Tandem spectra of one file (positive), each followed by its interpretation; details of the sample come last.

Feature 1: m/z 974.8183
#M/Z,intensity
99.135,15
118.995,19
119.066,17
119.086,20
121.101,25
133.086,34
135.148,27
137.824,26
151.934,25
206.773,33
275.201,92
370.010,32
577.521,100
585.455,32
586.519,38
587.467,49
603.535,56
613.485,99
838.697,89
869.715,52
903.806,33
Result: Composition C63H108NO6+; not identified further. Likely class: Glycerolipids. Confidence 1.00. Retention time: 11.8 min. Energy setting: 35.
Fragment ions: 119.086 C9H11+ | 275.201 C18H27O2+ | 577.521 C37H69O4+ | 585.455 C40H59NO2+• | 586.519 C38H68NO3+ | 587.467 C37H63O5+ | 603.535 C39H71O4+ | 903.806 C60H105NO4+•

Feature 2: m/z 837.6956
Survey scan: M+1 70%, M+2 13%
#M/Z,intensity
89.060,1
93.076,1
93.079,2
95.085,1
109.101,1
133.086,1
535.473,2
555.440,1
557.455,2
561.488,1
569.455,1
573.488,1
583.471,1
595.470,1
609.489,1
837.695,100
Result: Likely formula C52H94O6 ([M+Na]+, ion C52H94NaO6+). Likely class: Glycerolipids. Confidence 0.93. Retention time: 11.8 min. Energy setting: 35.
Fragment ions: 95.085 C7H11+ | 109.101 C8H13+ | 535.473 C34H63O4+ | 561.488 C36H65O4+ | 573.488 C37H65O4+ | 595.470 C37H64NaO4+ | 837.695 precursor

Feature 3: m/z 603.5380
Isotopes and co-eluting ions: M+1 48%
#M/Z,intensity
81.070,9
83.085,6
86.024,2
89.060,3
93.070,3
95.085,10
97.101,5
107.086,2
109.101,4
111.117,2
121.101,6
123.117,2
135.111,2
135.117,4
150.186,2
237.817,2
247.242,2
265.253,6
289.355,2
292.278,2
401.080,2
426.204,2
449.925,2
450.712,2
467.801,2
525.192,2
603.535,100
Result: Likely formula C39H72O5 ([M+H-H2O]+, ion C39H71O4+). Confidence 0.94. Retention time: 12.9 min. Energy setting: 35.
Fragment ions: 81.070 C6H9+ | 83.085 C6H11+ | 93.070 C7H9+ | 95.085 C7H11+ | 97.101 C7H13+ | 107.086 C8H11+ | 109.101 C8H13+ | 111.117 C8H15+ | 123.117 C9H15+ | 247.242 C18H31+ | 265.253 C18H33O+ | 603.535 precursor

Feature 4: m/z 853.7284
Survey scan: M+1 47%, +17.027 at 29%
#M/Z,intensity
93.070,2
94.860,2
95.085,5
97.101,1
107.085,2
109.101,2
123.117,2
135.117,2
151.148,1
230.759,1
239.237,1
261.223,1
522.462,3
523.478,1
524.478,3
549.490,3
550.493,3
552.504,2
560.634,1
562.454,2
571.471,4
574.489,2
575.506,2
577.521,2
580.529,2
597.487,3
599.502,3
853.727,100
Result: Ion formula probably C53H98NaO6+. Retention time: 14.1 min. Energy setting: 35.
Fragment ions: 93.070 C7H9+ | 95.085 C7H11+ | 97.101 C7H13+ | 107.085 C8H11+ | 109.101 C8H13+ | 123.117 C9H15+ | 151.148 C11H19+ | 239.237 C16H31O+ | 549.490 C35H65O4+ | 577.521 C37H69O4+ | 597.487 C37H66NaO4+ | 853.727 precursor

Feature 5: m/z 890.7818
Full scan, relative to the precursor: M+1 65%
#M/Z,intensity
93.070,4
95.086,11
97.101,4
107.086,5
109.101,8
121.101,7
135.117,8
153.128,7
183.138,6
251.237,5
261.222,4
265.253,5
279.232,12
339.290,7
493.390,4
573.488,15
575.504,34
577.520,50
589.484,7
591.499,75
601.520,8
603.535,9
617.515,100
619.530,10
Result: Level 3: C55H100O7 | [M+NH4]+ | TG 52:3;O or isomer. Sum composition; the individual chains are not resolved. Retention time: 11.0 min. Energy setting: 35.
Fragment ions: 493.390 C30H53O5+ | 575.504 C37H67O4+ | 591.499 C37H67O5+ | 601.520 C39H69O4+ | 603.535 C39H71O4+ | 617.515 C39H69O5+ | 619.530 C39H71O5+

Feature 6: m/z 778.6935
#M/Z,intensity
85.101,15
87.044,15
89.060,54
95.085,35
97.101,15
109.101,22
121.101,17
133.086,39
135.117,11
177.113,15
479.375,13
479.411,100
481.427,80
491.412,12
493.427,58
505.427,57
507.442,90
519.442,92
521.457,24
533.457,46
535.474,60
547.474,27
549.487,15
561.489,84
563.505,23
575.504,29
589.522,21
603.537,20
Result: Ion formula probably C48H92NO6+. Retention time: 11.3 min. Energy setting: 35.
Fragment ions: 85.101 C6H13+ | 87.044 C4H7O2+ | 95.085 C7H11+ | 97.101 C7H13+ | 109.101 C8H13+ | 479.411 C30H55O4+ | 481.427 C30H57O4+ | 493.427 C31H57O4+ | 505.427 C32H57O4+ | 507.442 C32H59O4+ | 519.442 C33H59O4+ | 521.457 C33H61O4+ | 533.457 C34H61O4+ | 535.474 C34H63O4+ | 547.474 C35H63O4+ | 549.487 C35H65O4+ | 561.489 C36H65O4+ | 563.505 C36H67O4+ | 575.504 C37H67O4+

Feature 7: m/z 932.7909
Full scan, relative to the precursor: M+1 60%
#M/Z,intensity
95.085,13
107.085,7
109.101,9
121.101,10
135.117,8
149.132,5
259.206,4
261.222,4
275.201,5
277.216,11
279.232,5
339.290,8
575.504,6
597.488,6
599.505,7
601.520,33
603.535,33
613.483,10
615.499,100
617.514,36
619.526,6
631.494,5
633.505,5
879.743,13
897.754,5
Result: Ion formula probably C57H106NO8+. Retention time: 9.4 min. Energy setting: 35.
Fragment ions: 95.085 C7H11+ | 107.085 C8H11+ | 109.101 C8H13+ | 149.132 C11H17+ | 259.206 C18H27O+ | 261.222 C18H29O+ | 275.201 C18H27O2+ | 277.216 C18H29O2+ | 279.232 C18H31O2+ | 339.290 C21H39O3+ | 575.504 C37H67O4+ | 599.505 C39H67O4+ | 601.520 C39H69O4+ | 603.535 C39H71O4+ | 615.499 C39H67O5+ | 617.514 C39H69O5+ | 631.494 C39H67O6+ | 879.743 C57H99O6+ | 897.754 C57H101O7+

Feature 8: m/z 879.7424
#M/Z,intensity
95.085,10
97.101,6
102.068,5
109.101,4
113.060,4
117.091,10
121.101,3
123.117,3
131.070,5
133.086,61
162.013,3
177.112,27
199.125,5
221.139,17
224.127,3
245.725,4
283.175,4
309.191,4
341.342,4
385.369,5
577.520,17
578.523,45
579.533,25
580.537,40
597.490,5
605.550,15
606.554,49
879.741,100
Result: Ion formula probably C55H100NaO6+. Retention time: 13.5 min. Energy setting: 35.
Fragment ions: 95.085 C7H11+ | 97.101 C7H13+ | 109.101 C8H13+ | 113.060 C6H9O2+ | 117.091 C6H13O2+ | 123.117 C9H15+ | 131.070 C6H11O3+ | 341.342 C22H45O2+ | 577.520 C37H69O4+ | 879.741 precursor

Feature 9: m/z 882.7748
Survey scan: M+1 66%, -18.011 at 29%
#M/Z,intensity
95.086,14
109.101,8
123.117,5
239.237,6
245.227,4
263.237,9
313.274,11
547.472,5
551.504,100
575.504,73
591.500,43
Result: [M+NH4]+ of C53H100O8. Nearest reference: TG 50:1;O2; the fit is partial. Retention time: 10.7 min. Energy setting: 35.
Fragment ions: 109.101 C8H13+ | 123.117 C9H15+ | 245.227 C18H29+ | 263.237 C18H31O+ | 313.274 C19H37O3+ | 551.504 C35H67O4+

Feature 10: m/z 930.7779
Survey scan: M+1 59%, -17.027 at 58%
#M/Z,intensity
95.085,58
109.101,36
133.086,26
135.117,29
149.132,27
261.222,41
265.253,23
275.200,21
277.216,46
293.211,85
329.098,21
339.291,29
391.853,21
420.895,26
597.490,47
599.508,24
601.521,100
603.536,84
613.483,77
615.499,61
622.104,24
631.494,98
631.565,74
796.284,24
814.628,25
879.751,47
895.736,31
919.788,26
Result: Composition C57H104NO8+; not identified further. Likely class: Glycerolipids. Confidence 0.95. Retention time: 14.2 min. Energy setting: 35.
Fragment ions: 95.085 C7H11+ | 109.101 C8H13+ | 149.132 C11H17+ | 261.222 C18H29O+ | 265.253 C18H33O+ | 275.200 C18H27O2+ | 277.216 C18H29O2+ | 293.211 C18H29O3+ | 339.291 C21H39O3+ | 601.521 C39H69O4+ | 603.536 C39H71O4+ | 613.483 C39H65O5+ | 615.499 C39H67O5+ | 631.494 C39H67O6+ | 631.565 C41H75O4+ | 879.751 C53H101NO8+• | 895.736 C57H99O7+

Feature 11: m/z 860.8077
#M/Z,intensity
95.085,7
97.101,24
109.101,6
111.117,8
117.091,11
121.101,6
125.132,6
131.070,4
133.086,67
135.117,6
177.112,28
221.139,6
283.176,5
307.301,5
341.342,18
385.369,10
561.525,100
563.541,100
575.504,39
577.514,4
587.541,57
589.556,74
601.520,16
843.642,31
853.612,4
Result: Ion formula probably C55H106NO5+. Retention time: 13.2 min. Energy setting: 35.
Fragment ions: 95.085 C7H11+ | 97.101 C7H13+ | 109.101 C8H13+ | 111.117 C8H15+ | 117.091 C6H13O2+ | 125.132 C9H17+ | 131.070 C6H11O3+ | 341.342 C22H45O2+ | 385.369 C27H47N+• | 561.525 C37H69O3+ | 563.541 C37H71O3+ | 575.504 C37H67O4+ | 587.541 C39H71O3+ | 589.556 C39H73O3+

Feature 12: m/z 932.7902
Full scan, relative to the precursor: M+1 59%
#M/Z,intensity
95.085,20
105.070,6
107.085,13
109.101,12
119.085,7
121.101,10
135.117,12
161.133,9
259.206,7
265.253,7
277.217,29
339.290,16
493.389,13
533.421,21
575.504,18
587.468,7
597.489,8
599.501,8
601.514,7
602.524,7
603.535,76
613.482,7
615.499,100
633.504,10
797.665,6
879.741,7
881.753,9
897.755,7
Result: Ion formula probably C57H106NO8+. Retention time: 10.0 min. Energy setting: 35.
Fragment ions: 95.085 C7H11+ | 105.070 C8H9+ | 107.085 C8H11+ | 109.101 C8H13+ | 119.085 C9H11+ | 161.133 C12H17+ | 259.206 C18H27O+ | 265.253 C18H33O+ | 277.217 C18H29O2+ | 339.290 C21H39O3+ | 493.389 C30H53O5+ | 533.421 C33H57O5+ | 575.504 C37H67O4+ | 587.468 C37H63O5+ | 599.501 C39H67O4+ | 603.535 C39H71O4+ | 615.499 C39H67O5+ | 879.741 C57H99O6+ | 897.755 C57H101O7+

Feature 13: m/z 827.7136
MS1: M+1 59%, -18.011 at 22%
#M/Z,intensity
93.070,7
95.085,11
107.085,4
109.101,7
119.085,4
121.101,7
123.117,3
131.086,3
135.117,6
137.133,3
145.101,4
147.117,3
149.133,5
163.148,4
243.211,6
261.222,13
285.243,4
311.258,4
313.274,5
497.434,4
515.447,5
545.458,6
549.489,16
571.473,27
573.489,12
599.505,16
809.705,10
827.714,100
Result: Likely formula C53H94O6 ([M+H]+, ion C53H95O6+). Likely class: Glycerolipids. Confidence 0.96. Retention time: 10.1 min. Energy setting: 35.
Fragment ions: 93.070 C7H9+ | 95.085 C7H11+ | 107.085 C8H11+ | 109.101 C8H13+ | 119.085 C9H11+ | 123.117 C9H15+ | 131.086 C10H11+ | 137.133 C10H17+ | 145.101 C11H13+ | 147.117 C11H15+ | 149.133 C11H17+ | 163.148 C12H19+ | 243.211 C18H27+ | 261.222 C18H29O+ | 285.243 C17H33O3+ | 311.258 C19H35O3+ | 313.274 C19H37O3+ | 497.434 C34H57O2+ | 515.447 C34H59O3+ | 545.458 C35H61O4+ | 549.489 C35H65O4+ | 571.473 C37H63O4+ | 573.489 C37H65O4+ | 599.505 C39H67O4+ | 827.714 precursor

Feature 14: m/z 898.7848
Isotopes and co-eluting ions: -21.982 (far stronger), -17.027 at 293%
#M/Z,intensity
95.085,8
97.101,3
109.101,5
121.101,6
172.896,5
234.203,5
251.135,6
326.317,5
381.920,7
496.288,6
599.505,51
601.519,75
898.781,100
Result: Composition C55H105NNaO6+; not identified further. This ion alone may not settle the call. Confidence 0.98. Retention time: 13.1 min. Energy setting: 35.
Fragment ions: 95.085 C7H11+ | 97.101 C7H13+ | 109.101 C8H13+ | 601.519 C39H69O4+ | 898.781 precursor

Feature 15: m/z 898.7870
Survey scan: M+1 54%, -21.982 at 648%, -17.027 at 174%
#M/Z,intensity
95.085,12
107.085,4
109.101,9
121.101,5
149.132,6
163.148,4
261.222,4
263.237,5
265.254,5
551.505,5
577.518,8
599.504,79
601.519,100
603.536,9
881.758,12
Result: Composition C55H105NNaO6+; not identified further. This ion alone may not settle the call. Confidence 0.96. Retention time: 13.8 min. Energy setting: 35.
Fragment ions: 95.085 C7H11+ | 107.085 C8H11+ | 109.101 C8H13+ | 149.132 C11H17+ | 163.148 C12H19+ | 261.222 C18H29O+ | 263.237 C18H31O+ | 265.254 C18H33O+ | 551.505 C35H67O4+ | 601.519 C39H69O4+ | 603.536 C39H71O4+ | 881.758 C55H102NaO6+

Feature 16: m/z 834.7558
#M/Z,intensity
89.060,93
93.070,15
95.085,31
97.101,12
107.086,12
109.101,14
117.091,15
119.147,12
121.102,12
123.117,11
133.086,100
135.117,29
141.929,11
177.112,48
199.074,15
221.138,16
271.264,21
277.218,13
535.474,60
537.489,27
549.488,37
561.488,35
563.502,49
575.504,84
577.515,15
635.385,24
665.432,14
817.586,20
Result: Ion formula probably C52H100NO6+. Retention time: 14.0 min. Energy setting: 35.
Fragment ions: 93.070 C7H9+ | 95.085 C7H11+ | 97.101 C7H13+ | 107.086 C8H11+ | 109.101 C8H13+ | 117.091 C6H13O2+ | 123.117 C9H15+ | 271.264 C17H35O2+ | 535.474 C34H63O4+ | 537.489 C34H65O4+ | 549.488 C35H65O4+ | 561.488 C36H65O4+ | 563.502 C36H67O4+ | 575.504 C37H67O4+

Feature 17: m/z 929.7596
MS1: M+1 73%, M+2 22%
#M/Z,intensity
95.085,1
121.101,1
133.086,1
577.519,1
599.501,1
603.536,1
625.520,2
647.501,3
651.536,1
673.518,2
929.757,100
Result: Ion formula probably C59H102NaO6+. Retention time: 12.3 min. Energy setting: 35.
Fragment ions: 95.085 C7H11+ | 603.536 C39H71O4+ | 625.520 C41H69O4+ | 651.536 C43H71O4+ | 673.518 C43H70NaO4+ | 929.757 precursor

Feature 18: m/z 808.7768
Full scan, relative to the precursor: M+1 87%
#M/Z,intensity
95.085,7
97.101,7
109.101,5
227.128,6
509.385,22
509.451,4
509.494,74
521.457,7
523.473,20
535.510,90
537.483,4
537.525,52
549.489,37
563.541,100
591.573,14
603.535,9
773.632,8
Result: Likely formula C51H98O5 ([M+NH4]+, ion C51H102NO5+). Likely class: Glycerolipids. Confidence 0.95. Retention time: 13.2 min. Energy setting: 35.
Fragment ions: 95.085 C7H11+ | 97.101 C7H13+ | 109.101 C8H13+ | 227.128 C12H19O4+ | 509.494 C33H65O3+ | 523.473 C33H63O4+ | 535.510 C35H67O3+ | 537.525 C35H69O3+ | 563.541 C37H71O3+ | 591.573 C39H75O3+

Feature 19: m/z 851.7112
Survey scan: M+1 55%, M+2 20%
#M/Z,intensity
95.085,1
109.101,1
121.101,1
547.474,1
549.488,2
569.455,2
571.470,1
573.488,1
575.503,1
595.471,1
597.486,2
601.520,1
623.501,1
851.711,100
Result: Likely formula C53H96O6 ([M+Na]+, ion C53H96NaO6+). Likely class: Glycerolipids. Confidence 0.95. Retention time: 12.0 min. Energy setting: 35.
Fragment ions: 95.085 C7H11+ | 109.101 C8H13+ | 547.474 C35H63O4+ | 549.488 C35H65O4+ | 573.488 C37H65O4+ | 595.471 C37H64NaO4+ | 601.520 C39H69O4+ | 623.501 C39H68NaO4+ | 851.711 precursor

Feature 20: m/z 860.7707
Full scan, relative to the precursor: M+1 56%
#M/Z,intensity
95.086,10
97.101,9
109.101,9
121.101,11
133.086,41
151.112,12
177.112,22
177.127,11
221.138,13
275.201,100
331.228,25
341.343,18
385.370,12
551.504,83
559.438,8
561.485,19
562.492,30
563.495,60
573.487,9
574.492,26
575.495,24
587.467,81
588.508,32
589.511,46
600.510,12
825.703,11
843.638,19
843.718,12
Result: Likely formula C54H98O6 ([M+NH4]+, ion C54H102NO6+). Confidence 0.93. Retention time: 11.8 min. Energy setting: 35.
Fragment ions: 95.086 C7H11+ | 97.101 C7H13+ | 109.101 C8H13+ | 151.112 C10H15O+ | 177.127 C12H17O+ | 275.201 C18H27O2+ | 331.228 C21H31O3+ | 385.370 C27H47N+• | 551.504 C35H67O4+ | 561.485 C36H65O4+ | 573.487 C37H65O4+ | 600.510 C39H68O4+•

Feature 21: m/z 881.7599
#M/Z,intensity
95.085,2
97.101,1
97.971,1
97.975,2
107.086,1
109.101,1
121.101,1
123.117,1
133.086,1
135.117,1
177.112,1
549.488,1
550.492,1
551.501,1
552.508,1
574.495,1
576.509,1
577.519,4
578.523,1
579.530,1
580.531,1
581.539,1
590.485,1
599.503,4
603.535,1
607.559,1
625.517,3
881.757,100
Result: Ion formula probably C55H102NaO6+. Retention time: 13.7 min. Energy setting: 35.
Fragment ions: 95.085 C7H11+ | 97.101 C7H13+ | 107.086 C8H11+ | 109.101 C8H13+ | 123.117 C9H15+ | 549.488 C35H65O4+ | 577.519 C37H69O4+ | 579.530 C35H72NaO4+ | 603.535 C39H71O4+ | 625.517 C39H70NaO4+ | 881.757 precursor

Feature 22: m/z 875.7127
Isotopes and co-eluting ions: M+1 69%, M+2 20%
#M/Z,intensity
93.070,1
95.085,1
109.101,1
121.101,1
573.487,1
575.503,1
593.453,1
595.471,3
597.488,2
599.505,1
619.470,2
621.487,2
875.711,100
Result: Ion formula probably C55H96NaO6+. Retention time: 11.7 min. Energy setting: 35.
Fragment ions: 93.070 C7H9+ | 95.085 C7H11+ | 109.101 C8H13+ | 593.453 C37H62NaO4+ | 597.488 C39H65O4+ | 599.505 C39H67O4+ | 619.470 C39H64NaO4+ | 875.711 precursor

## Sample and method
Source: Homo sapiens
Acquired on: Obitrap ID-X Tribrid
Sample metadata: material: tibial bone; decomposition stage: Fresh; time: 2-10 days (fresh, pre-placement); method: reversed-phase C18, positive ESI, lipidomics; clinical group: deceased body donor
Data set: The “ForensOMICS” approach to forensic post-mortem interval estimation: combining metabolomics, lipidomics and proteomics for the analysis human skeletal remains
